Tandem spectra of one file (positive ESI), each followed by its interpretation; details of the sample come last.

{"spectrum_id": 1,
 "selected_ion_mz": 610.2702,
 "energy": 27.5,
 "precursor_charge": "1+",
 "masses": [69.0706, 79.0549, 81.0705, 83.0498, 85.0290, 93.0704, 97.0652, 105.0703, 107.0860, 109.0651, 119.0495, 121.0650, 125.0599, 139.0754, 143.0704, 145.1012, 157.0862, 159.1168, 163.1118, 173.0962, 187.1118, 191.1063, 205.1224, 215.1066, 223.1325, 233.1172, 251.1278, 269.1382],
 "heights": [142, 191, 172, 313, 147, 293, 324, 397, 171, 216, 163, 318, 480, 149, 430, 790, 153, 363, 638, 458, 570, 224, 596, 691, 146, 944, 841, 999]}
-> Ion formula C26H44NO15+; adduct and structure open. Estimated probability 0.99.
Peak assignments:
m/z 269.1382 C14H21O5+
m/z 251.1278 C14H19O4+
m/z 233.1172 C14H17O3+
m/z 223.1325 C13H19O3+
m/z 215.1066 C14H15O2+
m/z 205.1224 C13H17O2+
m/z 191.1063 C12H15O2+
m/z 187.1118 C13H15O+
m/z 173.0962 C12H13O+
m/z 163.1118 C11H15O+
m/z 159.1168 C12H15+
m/z 157.0862 C8H13O3+
m/z 145.1012 C11H13+
m/z 143.0704 C7H11O3+
m/z 139.0754 C8H11O2+
m/z 125.0599 C7H9O2+
m/z 121.0650 C8H9O+
m/z 119.0495 C8H7O+
m/z 109.0651 C7H9O+
m/z 107.0860 C8H11+
m/z 105.0703 C8H9+
m/z 97.0652 C6H9O+
m/z 93.0704 C7H9+
m/z 85.0290 C4H5O2+
m/z 83.0498 C5H7O+
m/z 81.0705 C6H9+
m/z 79.0549 C6H7+
m/z 69.0706 C5H9+

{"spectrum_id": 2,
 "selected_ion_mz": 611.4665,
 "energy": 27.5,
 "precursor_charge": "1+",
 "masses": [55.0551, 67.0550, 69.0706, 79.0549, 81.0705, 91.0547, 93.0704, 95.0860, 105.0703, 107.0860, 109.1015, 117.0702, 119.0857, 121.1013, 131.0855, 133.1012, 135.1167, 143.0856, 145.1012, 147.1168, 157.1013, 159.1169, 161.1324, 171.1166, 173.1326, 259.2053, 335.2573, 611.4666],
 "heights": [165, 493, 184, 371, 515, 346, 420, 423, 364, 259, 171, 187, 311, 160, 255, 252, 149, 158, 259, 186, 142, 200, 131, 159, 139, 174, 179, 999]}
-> Ion formula C39H63O5+; adduct and structure open. Estimated probability 0.99.
Peak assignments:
m/z 611.4666 C39H63O5+ (precursor)
m/z 259.2053 C18H27O+
m/z 173.1326 C13H17+
m/z 171.1166 C13H15+
m/z 161.1324 C12H17+
m/z 159.1169 C12H15+
m/z 157.1013 C12H13+
m/z 147.1168 C11H15+
m/z 145.1012 C11H13+
m/z 143.0856 C11H11+
m/z 135.1167 C10H15+
m/z 133.1012 C10H13+
m/z 131.0855 C10H11+
m/z 121.1013 C9H13+
m/z 119.0857 C9H11+
m/z 117.0702 C9H9+
m/z 109.1015 C8H13+
m/z 107.0860 C8H11+
m/z 105.0703 C8H9+
m/z 95.0860 C7H11+
m/z 93.0704 C7H9+
m/z 91.0547 C7H7+
m/z 81.0705 C6H9+
m/z 79.0549 C6H7+
m/z 69.0706 C5H9+
m/z 67.0550 C5H7+
m/z 55.0551 C4H7+

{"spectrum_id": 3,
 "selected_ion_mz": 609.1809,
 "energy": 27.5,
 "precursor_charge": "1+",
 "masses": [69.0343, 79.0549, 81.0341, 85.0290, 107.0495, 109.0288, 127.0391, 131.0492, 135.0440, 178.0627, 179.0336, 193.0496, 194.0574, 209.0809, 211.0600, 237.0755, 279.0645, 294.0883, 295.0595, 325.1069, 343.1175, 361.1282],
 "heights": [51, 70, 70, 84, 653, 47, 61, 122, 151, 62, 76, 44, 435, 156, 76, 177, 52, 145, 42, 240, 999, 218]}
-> C28H33O15+; most likely C28H32O15 as [M+H]+. No structure assigned. Estimated probability 0.99.
Peak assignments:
m/z 361.1282 C19H21O7+
m/z 343.1175 C19H19O6+
m/z 325.1069 C19H17O5+
m/z 295.0595 C17H11O5+
m/z 294.0883 C18H14O4+•
m/z 237.0755 C12H13O5+
m/z 211.0600 C10H11O5+
m/z 209.0809 C11H13O4+
m/z 194.0574 C10H10O4+•
m/z 193.0496 C10H9O4+
m/z 179.0336 C9H7O4+
m/z 135.0440 C8H7O2+
m/z 131.0492 C9H7O+
m/z 127.0391 C6H7O3+
m/z 109.0288 C6H5O2+
m/z 107.0495 C7H7O+
m/z 85.0290 C4H5O2+
m/z 81.0341 C5H5O+
m/z 79.0549 C6H7+
m/z 69.0343 C4H5O+

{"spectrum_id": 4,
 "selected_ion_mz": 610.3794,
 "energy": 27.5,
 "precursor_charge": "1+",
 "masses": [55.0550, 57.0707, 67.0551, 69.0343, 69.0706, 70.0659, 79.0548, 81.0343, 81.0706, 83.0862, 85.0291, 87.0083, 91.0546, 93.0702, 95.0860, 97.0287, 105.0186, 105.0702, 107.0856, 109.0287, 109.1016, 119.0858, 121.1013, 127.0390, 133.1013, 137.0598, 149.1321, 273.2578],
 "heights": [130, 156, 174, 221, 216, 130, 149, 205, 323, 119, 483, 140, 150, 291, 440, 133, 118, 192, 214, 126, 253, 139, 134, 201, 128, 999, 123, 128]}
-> C29H56NO12+; most likely C29H52O12 as [M+NH4]+. No structure assigned. Estimated probability 0.94.
Peak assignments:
m/z 273.2578 C20H33+
m/z 149.1321 C11H17+
m/z 137.0598 C8H9O2+
m/z 133.1013 C10H13+
m/z 127.0390 C6H7O3+
m/z 121.1013 C9H13+
m/z 119.0858 C9H11+
m/z 109.1016 C8H13+
m/z 109.0287 C6H5O2+
m/z 107.0856 C8H11+
m/z 105.0702 C8H9+
m/z 105.0186 C3H5O4+
m/z 97.0287 C5H5O2+
m/z 95.0860 C7H11+
m/z 93.0702 C7H9+
m/z 91.0546 C7H7+
m/z 87.0083 C3H3O3+
m/z 85.0291 C4H5O2+
m/z 83.0862 C6H11+
m/z 81.0706 C6H9+
m/z 81.0343 C5H5O+
m/z 79.0548 C6H7+
m/z 69.0706 C5H9+
m/z 69.0343 C4H5O+
m/z 67.0551 C5H7+
m/z 57.0707 C4H9+
m/z 55.0550 C4H7+

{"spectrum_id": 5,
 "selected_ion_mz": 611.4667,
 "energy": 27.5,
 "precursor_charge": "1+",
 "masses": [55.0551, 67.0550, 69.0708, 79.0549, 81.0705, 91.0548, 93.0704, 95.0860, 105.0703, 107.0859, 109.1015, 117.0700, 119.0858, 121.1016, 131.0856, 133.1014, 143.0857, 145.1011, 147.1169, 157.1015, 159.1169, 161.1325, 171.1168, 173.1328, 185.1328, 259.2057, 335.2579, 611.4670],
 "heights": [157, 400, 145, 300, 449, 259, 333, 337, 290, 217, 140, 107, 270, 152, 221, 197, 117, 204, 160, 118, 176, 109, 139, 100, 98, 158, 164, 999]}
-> Ion formula C39H63O5+; adduct and structure open. Estimated probability 0.99.
Peak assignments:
m/z 611.4670 C39H63O5+ (precursor)
m/z 335.2579 C21H35O3+
m/z 259.2057 C18H27O+
m/z 185.1328 C14H17+
m/z 173.1328 C13H17+
m/z 171.1168 C13H15+
m/z 161.1325 C12H17+
m/z 159.1169 C12H15+
m/z 157.1015 C12H13+
m/z 147.1169 C11H15+
m/z 145.1011 C11H13+
m/z 143.0857 C11H11+
m/z 133.1014 C10H13+
m/z 131.0856 C10H11+
m/z 121.1016 C9H13+
m/z 119.0858 C9H11+
m/z 117.0700 C9H9+
m/z 109.1015 C8H13+
m/z 107.0859 C8H11+
m/z 105.0703 C8H9+
m/z 95.0860 C7H11+
m/z 93.0704 C7H9+
m/z 91.0548 C7H7+
m/z 81.0705 C6H9+
m/z 79.0549 C6H7+
m/z 69.0708 C5H9+
m/z 67.0550 C5H7+
m/z 55.0551 C4H7+

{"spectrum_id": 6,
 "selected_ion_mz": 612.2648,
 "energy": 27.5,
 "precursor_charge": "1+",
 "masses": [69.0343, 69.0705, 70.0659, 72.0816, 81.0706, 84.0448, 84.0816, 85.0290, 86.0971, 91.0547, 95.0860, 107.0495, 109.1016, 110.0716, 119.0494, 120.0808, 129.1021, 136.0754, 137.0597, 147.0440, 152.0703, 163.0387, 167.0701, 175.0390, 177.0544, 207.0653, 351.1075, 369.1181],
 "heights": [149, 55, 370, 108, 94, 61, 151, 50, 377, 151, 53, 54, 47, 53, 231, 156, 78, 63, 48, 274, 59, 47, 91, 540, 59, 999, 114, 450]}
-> Ion formula C29H42NO13+; adduct and structure open. Estimated probability 0.99.
Peak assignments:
m/z 369.1181 C17H21O9+
m/z 351.1075 C17H19O8+
m/z 207.0653 C11H11O4+
m/z 177.0544 C10H9O3+
m/z 175.0390 C10H7O3+
m/z 167.0701 C9H11O3+
m/z 163.0387 C9H7O3+
m/z 152.0703 C8H10NO2+
m/z 147.0440 C9H7O2+
m/z 137.0597 C8H9O2+
m/z 119.0494 C8H7O+
m/z 109.1016 C8H13+
m/z 107.0495 C7H7O+
m/z 95.0860 C7H11+
m/z 91.0547 C7H7+
m/z 85.0290 C4H5O2+
m/z 81.0706 C6H9+
m/z 69.0705 C5H9+
m/z 69.0343 C4H5O+

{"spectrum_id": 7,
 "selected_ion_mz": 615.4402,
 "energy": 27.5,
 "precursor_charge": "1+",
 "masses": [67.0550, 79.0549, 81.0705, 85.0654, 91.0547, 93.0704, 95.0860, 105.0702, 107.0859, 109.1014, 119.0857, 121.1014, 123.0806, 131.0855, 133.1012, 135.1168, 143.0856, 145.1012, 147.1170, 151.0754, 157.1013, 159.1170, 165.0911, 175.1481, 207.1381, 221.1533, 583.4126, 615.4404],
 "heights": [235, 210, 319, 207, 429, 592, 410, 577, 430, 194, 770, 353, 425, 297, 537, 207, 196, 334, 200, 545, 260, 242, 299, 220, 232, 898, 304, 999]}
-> Best ion formula, uncertain: C41H59O4+. Estimated probability 0.64.
Peak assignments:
m/z 615.4404 C41H59O4+ (precursor)
m/z 221.1533 C14H21O2+
m/z 207.1381 C13H19O2+
m/z 175.1481 C13H19+
m/z 165.0911 C10H13O2+
m/z 159.1170 C12H15+
m/z 157.1013 C12H13+
m/z 151.0754 C9H11O2+
m/z 147.1170 C11H15+
m/z 145.1012 C11H13+
m/z 143.0856 C11H11+
m/z 135.1168 C10H15+
m/z 133.1012 C10H13+
m/z 131.0855 C10H11+
m/z 123.0806 C8H11O+
m/z 121.1014 C9H13+
m/z 119.0857 C9H11+
m/z 109.1014 C8H13+
m/z 107.0859 C8H11+
m/z 105.0702 C8H9+
m/z 95.0860 C7H11+
m/z 93.0704 C7H9+
m/z 91.0547 C7H7+
m/z 85.0654 C5H9O+
m/z 81.0705 C6H9+
m/z 79.0549 C6H7+
m/z 67.0550 C5H7+

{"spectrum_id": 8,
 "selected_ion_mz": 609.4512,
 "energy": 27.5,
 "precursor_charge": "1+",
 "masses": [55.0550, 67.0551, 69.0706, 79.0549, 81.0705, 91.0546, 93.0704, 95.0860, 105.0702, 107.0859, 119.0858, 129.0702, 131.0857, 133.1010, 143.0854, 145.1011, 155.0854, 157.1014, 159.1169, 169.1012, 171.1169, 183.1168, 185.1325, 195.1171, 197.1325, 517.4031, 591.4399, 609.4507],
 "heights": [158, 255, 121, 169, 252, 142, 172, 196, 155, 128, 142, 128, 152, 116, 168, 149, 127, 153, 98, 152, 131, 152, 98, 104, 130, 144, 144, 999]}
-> Ion formula C39H61O5+; adduct and structure open. Estimated probability 0.95.
Peak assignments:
m/z 609.4507 C39H61O5+ (precursor)
m/z 591.4399 C39H59O4+ (loss of H2O)
m/z 517.4031 C36H53O2+ (loss of C3H8O3)
m/z 197.1325 C15H17+
m/z 195.1171 C15H15+
m/z 185.1325 C14H17+
m/z 183.1168 C14H15+
m/z 171.1169 C13H15+
m/z 169.1012 C13H13+
m/z 159.1169 C12H15+
m/z 157.1014 C12H13+
m/z 155.0854 C12H11+
m/z 145.1011 C11H13+
m/z 143.0854 C11H11+
m/z 133.1010 C10H13+
m/z 131.0857 C10H11+
m/z 129.0702 C10H9+
m/z 119.0858 C9H11+
m/z 107.0859 C8H11+
m/z 105.0702 C8H9+
m/z 95.0860 C7H11+
m/z 93.0704 C7H9+
m/z 91.0546 C7H7+
m/z 81.0705 C6H9+
m/z 79.0549 C6H7+
m/z 69.0706 C5H9+
m/z 67.0551 C5H7+
m/z 55.0550 C4H7+

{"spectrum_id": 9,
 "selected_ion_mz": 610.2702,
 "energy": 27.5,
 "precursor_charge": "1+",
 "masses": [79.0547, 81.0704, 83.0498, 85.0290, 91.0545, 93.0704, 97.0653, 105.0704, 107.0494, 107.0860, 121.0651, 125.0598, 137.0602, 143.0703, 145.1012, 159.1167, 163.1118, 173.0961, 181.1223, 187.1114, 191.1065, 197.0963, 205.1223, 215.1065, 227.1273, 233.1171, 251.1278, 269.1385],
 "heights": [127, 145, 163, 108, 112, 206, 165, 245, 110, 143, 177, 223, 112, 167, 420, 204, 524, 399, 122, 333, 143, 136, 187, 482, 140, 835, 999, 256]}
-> Ion formula C26H44NO15+; adduct and structure open. Estimated probability 0.99.
Peak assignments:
m/z 269.1385 C14H21O5+
m/z 251.1278 C14H19O4+
m/z 233.1171 C14H17O3+
m/z 227.1273 C12H19O4+
m/z 215.1065 C14H15O2+
m/z 205.1223 C13H17O2+
m/z 197.0963 C14H13O+
m/z 191.1065 C12H15O2+
m/z 187.1114 C13H15O+
m/z 181.1223 C11H17O2+
m/z 173.0961 C12H13O+
m/z 163.1118 C11H15O+
m/z 159.1167 C12H15+
m/z 145.1012 C11H13+
m/z 143.0703 C7H11O3+
m/z 137.0602 C8H9O2+
m/z 125.0598 C7H9O2+
m/z 121.0651 C8H9O+
m/z 107.0860 C8H11+
m/z 107.0494 C7H7O+
m/z 105.0704 C8H9+
m/z 97.0653 C6H9O+
m/z 93.0704 C7H9+
m/z 91.0545 C7H7+
m/z 85.0290 C4H5O2+
m/z 83.0498 C5H7O+
m/z 81.0704 C6H9+
m/z 79.0547 C6H7+

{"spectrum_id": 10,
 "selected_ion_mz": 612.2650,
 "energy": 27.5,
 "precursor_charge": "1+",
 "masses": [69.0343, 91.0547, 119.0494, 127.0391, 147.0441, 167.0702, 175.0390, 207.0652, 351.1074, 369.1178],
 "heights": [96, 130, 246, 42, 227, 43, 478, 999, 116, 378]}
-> C29H42NO13+; most likely C29H38O13 as [M+NH4]+. No structure assigned. Estimated probability 0.97.
Possible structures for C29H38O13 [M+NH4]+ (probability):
COc1cc(C=CC(=O)OCC2OC(OCCC=CCC3C(=O)CCC3CC(=O)O)C(O)C(O)C2O)cc(OC)c1O (in silico), p=0.13
not listed, p=0.87
Peak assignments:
m/z 369.1178 C17H21O9+
m/z 351.1074 C17H19O8+
m/z 207.0652 C11H11O4+
m/z 175.0390 C10H7O3+
m/z 167.0702 C9H11O3+
m/z 147.0441 C9H7O2+
m/z 127.0391 C6H7O3+
m/z 119.0494 C8H7O+
m/z 91.0547 C7H7+
m/z 69.0343 C4H5O+

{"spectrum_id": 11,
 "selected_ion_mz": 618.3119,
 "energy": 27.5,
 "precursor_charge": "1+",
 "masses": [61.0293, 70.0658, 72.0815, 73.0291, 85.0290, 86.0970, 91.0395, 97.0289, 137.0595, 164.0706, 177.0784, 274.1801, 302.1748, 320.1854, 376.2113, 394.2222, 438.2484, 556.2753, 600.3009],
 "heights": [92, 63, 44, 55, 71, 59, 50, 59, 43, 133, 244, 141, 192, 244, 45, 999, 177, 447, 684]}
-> Best ion formula, uncertain: C29H48NO13+. Estimated probability 0.61.
Peak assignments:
m/z 600.3009 C29H46NO12+ (loss of H2O)
m/z 556.2753 C27H42NO11+ (loss of C2H6O2)
m/z 438.2484 C23H36NO7+ (loss of C6H12O6)
m/z 394.2222 C21H32NO6+
m/z 376.2113 C21H30NO5+
m/z 320.1854 C18H26NO4+
m/z 302.1748 C18H24NO3+
m/z 274.1801 C17H24NO2+
m/z 177.0784 C10H11NO2+•
m/z 164.0706 C9H10NO2+
m/z 137.0595 C8H9O2+
m/z 97.0289 C5H5O2+
m/z 91.0395 C3H7O3+
m/z 86.0970 C5H12N+
m/z 85.0290 C4H5O2+
m/z 73.0291 C3H5O2+
m/z 72.0815 C4H10N+
m/z 70.0658 C4H8N+
m/z 61.0293 C2H5O2+

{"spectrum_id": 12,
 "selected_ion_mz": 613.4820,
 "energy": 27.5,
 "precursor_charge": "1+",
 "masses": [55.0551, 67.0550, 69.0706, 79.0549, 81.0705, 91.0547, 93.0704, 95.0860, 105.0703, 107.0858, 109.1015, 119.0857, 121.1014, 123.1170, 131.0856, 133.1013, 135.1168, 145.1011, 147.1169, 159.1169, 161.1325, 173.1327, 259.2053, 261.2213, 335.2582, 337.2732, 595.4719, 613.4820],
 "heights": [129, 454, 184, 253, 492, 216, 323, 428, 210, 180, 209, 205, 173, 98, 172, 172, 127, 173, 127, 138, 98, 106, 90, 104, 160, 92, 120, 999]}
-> C39H65O5+; most likely C39H64O5 as [M+H]+. No structure assigned. Likely class: Glycerolipids. Estimated probability 0.98.
Peak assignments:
m/z 613.4820 C39H65O5+ (precursor)
m/z 595.4719 C39H63O4+ (loss of H2O)
m/z 337.2732 C21H37O3+
m/z 335.2582 C21H35O3+
m/z 261.2213 C18H29O+
m/z 259.2053 C18H27O+
m/z 173.1327 C13H17+
m/z 161.1325 C12H17+
m/z 159.1169 C12H15+
m/z 147.1169 C11H15+
m/z 145.1011 C11H13+
m/z 135.1168 C10H15+
m/z 133.1013 C10H13+
m/z 131.0856 C10H11+
m/z 123.1170 C9H15+
m/z 121.1014 C9H13+
m/z 119.0857 C9H11+
m/z 109.1015 C8H13+
m/z 107.0858 C8H11+
m/z 105.0703 C8H9+
m/z 95.0860 C7H11+
m/z 93.0704 C7H9+
m/z 91.0547 C7H7+
m/z 81.0705 C6H9+
m/z 79.0549 C6H7+
m/z 69.0706 C5H9+
m/z 67.0550 C5H7+
m/z 55.0551 C4H7+

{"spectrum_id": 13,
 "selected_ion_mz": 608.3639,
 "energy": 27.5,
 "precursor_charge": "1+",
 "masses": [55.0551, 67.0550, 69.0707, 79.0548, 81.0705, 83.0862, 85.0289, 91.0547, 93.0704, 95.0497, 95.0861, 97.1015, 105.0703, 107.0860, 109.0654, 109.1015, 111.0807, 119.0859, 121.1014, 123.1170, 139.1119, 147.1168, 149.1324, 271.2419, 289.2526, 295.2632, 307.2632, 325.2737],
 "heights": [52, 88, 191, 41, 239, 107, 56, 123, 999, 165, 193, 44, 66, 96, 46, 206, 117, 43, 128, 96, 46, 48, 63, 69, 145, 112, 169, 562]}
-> C29H54NO12+; most likely C29H50O12 as [M+NH4]+. No structure assigned. Estimated probability 0.97.
Peak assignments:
m/z 325.2737 C20H37O3+
m/z 307.2632 C20H35O2+
m/z 295.2632 C19H35O2+
m/z 289.2526 C20H33O+
m/z 271.2419 C20H31+
m/z 149.1324 C11H17+
m/z 147.1168 C11H15+
m/z 139.1119 C9H15O+
m/z 123.1170 C9H15+
m/z 121.1014 C9H13+
m/z 119.0859 C9H11+
m/z 111.0807 C7H11O+
m/z 109.1015 C8H13+
m/z 109.0654 C7H9O+
m/z 107.0860 C8H11+
m/z 105.0703 C8H9+
m/z 97.1015 C7H13+
m/z 95.0861 C7H11+
m/z 95.0497 C6H7O+
m/z 93.0704 C7H9+
m/z 91.0547 C7H7+
m/z 85.0289 C4H5O2+
m/z 83.0862 C6H11+
m/z 81.0705 C6H9+
m/z 79.0548 C6H7+
m/z 69.0707 C5H9+
m/z 67.0550 C5H7+
m/z 55.0551 C4H7+

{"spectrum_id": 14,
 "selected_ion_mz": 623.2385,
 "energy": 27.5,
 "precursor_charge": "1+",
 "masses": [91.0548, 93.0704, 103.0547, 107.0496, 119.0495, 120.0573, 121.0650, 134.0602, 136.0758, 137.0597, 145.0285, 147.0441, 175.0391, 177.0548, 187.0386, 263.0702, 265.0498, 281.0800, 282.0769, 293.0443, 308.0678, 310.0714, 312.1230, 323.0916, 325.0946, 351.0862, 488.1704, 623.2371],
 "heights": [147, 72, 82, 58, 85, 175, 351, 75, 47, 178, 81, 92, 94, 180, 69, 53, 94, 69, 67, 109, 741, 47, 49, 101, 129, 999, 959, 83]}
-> C36H35N2O8+; most likely C36H34N2O8 as [M+H]+. No structure assigned. Likely class: Cinnamic acids and derivatives. Estimated probability 0.99.
Possible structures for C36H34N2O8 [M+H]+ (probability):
COc1cc(C=C(Oc2ccc(C=CC(=O)NC=Cc3ccc(O)cc3)cc2OC)C(=O)NCCc2ccc(O)cc2)ccc1O (in silico), p=0.13
not listed, p=0.87
Peak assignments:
m/z 623.2371 C36H35N2O8+ (precursor)
m/z 488.1704 C28H26NO7+ (loss of C8H9NO)
m/z 351.0862 C20H15O6+
m/z 325.0946 C18H15NO5+•
m/z 323.0916 C19H15O5+
m/z 312.1230 C18H18NO4+
m/z 308.0678 C18H12O5+•
m/z 293.0443 C17H9O5+
m/z 282.0769 C16H12NO4+
m/z 265.0498 C16H9O4+
m/z 263.0702 C17H11O3+
m/z 187.0386 C11H7O3+
m/z 177.0548 C10H9O3+
m/z 175.0391 C10H7O3+
m/z 147.0441 C9H7O2+
m/z 145.0285 C9H5O2+
m/z 137.0597 C8H9O2+
m/z 136.0758 C8H10NO+
m/z 134.0602 C8H8NO+
m/z 121.0650 C8H9O+
m/z 120.0573 C8H8O+•
m/z 119.0495 C8H7O+
m/z 107.0496 C7H7O+
m/z 103.0547 C8H7+
m/z 93.0704 C7H9+
m/z 91.0548 C7H7+

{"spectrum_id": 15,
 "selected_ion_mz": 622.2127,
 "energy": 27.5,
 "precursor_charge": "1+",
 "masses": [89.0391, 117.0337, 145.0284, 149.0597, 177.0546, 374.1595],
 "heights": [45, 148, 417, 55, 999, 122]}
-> C29H36NO14+; most likely C29H35NO14 as [M+H]+. No structure assigned. Estimated probability 0.94.
Peak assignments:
m/z 374.1595 C20H24NO6+
m/z 177.0546 C10H9O3+
m/z 149.0597 C9H9O2+
m/z 145.0284 C9H5O2+
m/z 117.0337 C8H5O+
m/z 89.0391 C7H5+

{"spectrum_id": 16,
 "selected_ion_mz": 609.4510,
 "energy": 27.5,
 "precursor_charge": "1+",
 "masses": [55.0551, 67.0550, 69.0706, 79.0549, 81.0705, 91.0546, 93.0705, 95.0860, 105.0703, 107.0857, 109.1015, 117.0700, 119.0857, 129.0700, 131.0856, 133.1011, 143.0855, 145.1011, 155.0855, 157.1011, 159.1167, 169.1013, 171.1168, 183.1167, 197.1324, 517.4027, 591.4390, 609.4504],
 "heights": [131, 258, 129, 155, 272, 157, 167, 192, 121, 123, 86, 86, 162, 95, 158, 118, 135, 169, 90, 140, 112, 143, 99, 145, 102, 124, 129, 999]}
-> Ion formula C39H61O5+; adduct and structure open. Estimated probability 0.95.
Peak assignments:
m/z 609.4504 C39H61O5+ (precursor)
m/z 197.1324 C15H17+
m/z 183.1167 C14H15+
m/z 171.1168 C13H15+
m/z 169.1013 C13H13+
m/z 159.1167 C12H15+
m/z 157.1011 C12H13+
m/z 155.0855 C12H11+
m/z 145.1011 C11H13+
m/z 143.0855 C11H11+
m/z 133.1011 C10H13+
m/z 131.0856 C10H11+
m/z 129.0700 C10H9+
m/z 119.0857 C9H11+
m/z 117.0700 C9H9+
m/z 109.1015 C8H13+
m/z 107.0857 C8H11+
m/z 105.0703 C8H9+
m/z 95.0860 C7H11+
m/z 93.0705 C7H9+
m/z 91.0546 C7H7+
m/z 81.0705 C6H9+
m/z 79.0549 C6H7+
m/z 69.0706 C5H9+
m/z 67.0550 C5H7+
m/z 55.0551 C4H7+

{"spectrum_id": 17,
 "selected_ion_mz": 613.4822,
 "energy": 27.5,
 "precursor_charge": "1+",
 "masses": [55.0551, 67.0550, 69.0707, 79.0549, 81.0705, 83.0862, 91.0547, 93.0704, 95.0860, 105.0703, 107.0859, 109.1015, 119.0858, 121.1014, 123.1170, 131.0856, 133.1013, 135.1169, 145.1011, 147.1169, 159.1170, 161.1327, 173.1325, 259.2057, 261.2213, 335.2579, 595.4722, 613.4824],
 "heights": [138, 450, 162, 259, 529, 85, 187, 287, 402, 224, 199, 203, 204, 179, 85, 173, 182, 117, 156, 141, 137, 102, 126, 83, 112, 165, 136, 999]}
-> C39H65O5+; most likely C39H64O5 as [M+H]+. No structure assigned. Estimated probability 0.98.
Peak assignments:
m/z 613.4824 C39H65O5+ (precursor)
m/z 595.4722 C39H63O4+ (loss of H2O)
m/z 335.2579 C21H35O3+
m/z 261.2213 C18H29O+
m/z 259.2057 C18H27O+
m/z 173.1325 C13H17+
m/z 161.1327 C12H17+
m/z 159.1170 C12H15+
m/z 147.1169 C11H15+
m/z 145.1011 C11H13+
m/z 135.1169 C10H15+
m/z 133.1013 C10H13+
m/z 131.0856 C10H11+
m/z 123.1170 C9H15+
m/z 121.1014 C9H13+
m/z 119.0858 C9H11+
m/z 109.1015 C8H13+
m/z 107.0859 C8H11+
m/z 105.0703 C8H9+
m/z 95.0860 C7H11+
m/z 93.0704 C7H9+
m/z 91.0547 C7H7+
m/z 83.0862 C6H11+
m/z 81.0705 C6H9+
m/z 79.0549 C6H7+
m/z 69.0707 C5H9+
m/z 67.0550 C5H7+
m/z 55.0551 C4H7+

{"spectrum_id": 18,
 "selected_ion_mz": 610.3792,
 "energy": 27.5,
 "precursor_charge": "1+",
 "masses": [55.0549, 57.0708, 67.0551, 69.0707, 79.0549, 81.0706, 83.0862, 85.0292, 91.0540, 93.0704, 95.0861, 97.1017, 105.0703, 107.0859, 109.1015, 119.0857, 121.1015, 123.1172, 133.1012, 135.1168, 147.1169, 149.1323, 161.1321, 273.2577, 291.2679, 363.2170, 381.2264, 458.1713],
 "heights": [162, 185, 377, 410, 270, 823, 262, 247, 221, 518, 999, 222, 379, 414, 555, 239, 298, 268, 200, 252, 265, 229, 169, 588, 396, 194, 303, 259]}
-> C29H56NO12+; most likely C29H52O12 as [M+NH4]+. No structure assigned. Estimated probability 0.96.
Peak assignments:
m/z 291.2679 C20H35O+
m/z 273.2577 C20H33+
m/z 161.1321 C12H17+
m/z 149.1323 C11H17+
m/z 147.1169 C11H15+
m/z 135.1168 C10H15+
m/z 133.1012 C10H13+
m/z 123.1172 C9H15+
m/z 121.1015 C9H13+
m/z 119.0857 C9H11+
m/z 109.1015 C8H13+
m/z 107.0859 C8H11+
m/z 105.0703 C8H9+
m/z 97.1017 C7H13+
m/z 95.0861 C7H11+
m/z 93.0704 C7H9+
m/z 91.0540 C7H7+
m/z 85.0292 C4H5O2+
m/z 83.0862 C6H11+
m/z 81.0706 C6H9+
m/z 79.0549 C6H7+
m/z 69.0707 C5H9+
m/z 67.0551 C5H7+
m/z 57.0708 C4H9+
m/z 55.0549 C4H7+

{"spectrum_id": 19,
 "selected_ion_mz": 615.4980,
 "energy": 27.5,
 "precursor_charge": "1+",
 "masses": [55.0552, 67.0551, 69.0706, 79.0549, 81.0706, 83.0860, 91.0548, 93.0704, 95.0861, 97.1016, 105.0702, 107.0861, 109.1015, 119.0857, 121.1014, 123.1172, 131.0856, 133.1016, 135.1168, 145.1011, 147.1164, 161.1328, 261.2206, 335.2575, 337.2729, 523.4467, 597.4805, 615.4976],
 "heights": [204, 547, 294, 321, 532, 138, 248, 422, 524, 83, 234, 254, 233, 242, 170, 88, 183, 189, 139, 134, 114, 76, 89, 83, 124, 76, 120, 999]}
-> C39H67O5+; most likely C39H66O5 as [M+H]+. No structure assigned. Estimated probability 0.95.
Peak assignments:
m/z 615.4976 C39H67O5+ (precursor)
m/z 335.2575 C21H35O3+
m/z 161.1328 C12H17+
m/z 147.1164 C11H15+
m/z 145.1011 C11H13+
m/z 135.1168 C10H15+
m/z 133.1016 C10H13+
m/z 131.0856 C10H11+
m/z 123.1172 C9H15+
m/z 121.1014 C9H13+
m/z 119.0857 C9H11+
m/z 109.1015 C8H13+
m/z 107.0861 C8H11+
m/z 105.0702 C8H9+
m/z 97.1016 C7H13+
m/z 95.0861 C7H11+
m/z 93.0704 C7H9+
m/z 91.0548 C7H7+
m/z 83.0860 C6H11+
m/z 81.0706 C6H9+
m/z 79.0549 C6H7+
m/z 69.0706 C5H9+
m/z 67.0551 C5H7+
m/z 55.0552 C4H7+

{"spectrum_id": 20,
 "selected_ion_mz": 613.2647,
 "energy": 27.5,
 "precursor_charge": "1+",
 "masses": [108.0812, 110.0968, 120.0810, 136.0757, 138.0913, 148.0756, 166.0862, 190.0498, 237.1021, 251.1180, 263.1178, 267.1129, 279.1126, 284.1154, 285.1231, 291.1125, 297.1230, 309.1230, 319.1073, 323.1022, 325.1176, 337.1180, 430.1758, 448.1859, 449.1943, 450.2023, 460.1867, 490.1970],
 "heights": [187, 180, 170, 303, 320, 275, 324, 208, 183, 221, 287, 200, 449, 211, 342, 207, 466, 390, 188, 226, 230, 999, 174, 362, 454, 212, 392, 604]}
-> C34H37N4O7+; most likely C34H36N4O7 as [M+H]+. No structure assigned. Likely class: Tetrapyrroles and derivatives. Estimated probability 0.94.
Peak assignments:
m/z 490.1970 C27H28N3O6+ (loss of C7H9NO)
m/z 460.1867 C26H26N3O5+ (loss of C8H11NO2)
m/z 450.2023 C25H28N3O5+ (loss of C9H9NO2)
m/z 449.1943 C25H27N3O5+•
m/z 448.1859 C25H26N3O5+ (loss of C9H11NO2)
m/z 430.1758 C25H24N3O4+ (loss of C9H13NO3)
m/z 337.1180 C19H17N2O4+
m/z 323.1022 C18H15N2O4+
m/z 319.1073 C19H15N2O3+
m/z 309.1230 C18H17N2O3+
m/z 297.1230 C17H17N2O3+
m/z 291.1125 C18H15N2O2+
m/z 285.1231 C16H17N2O3+
m/z 284.1154 C16H16N2O3+•
m/z 279.1126 C17H15N2O2+
m/z 267.1129 C16H15N2O2+
m/z 263.1178 C17H15N2O+
m/z 251.1180 C16H15N2O+
m/z 237.1021 C15H13N2O+
m/z 190.0498 C10H8NO3+
m/z 166.0862 C9H12NO2+
m/z 148.0756 C9H10NO+
m/z 138.0913 C8H12NO+
m/z 136.0757 C8H10NO+
m/z 120.0810 C8H10N+
m/z 110.0968 C7H12N+
m/z 108.0812 C7H10N+

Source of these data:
Organism listed for the study: Portulaca oleracea
Mass spectrometer: Q Exactive
Dataset: Reference metabolome of Portulaca oleracea, several tissues, redundant spectra removed
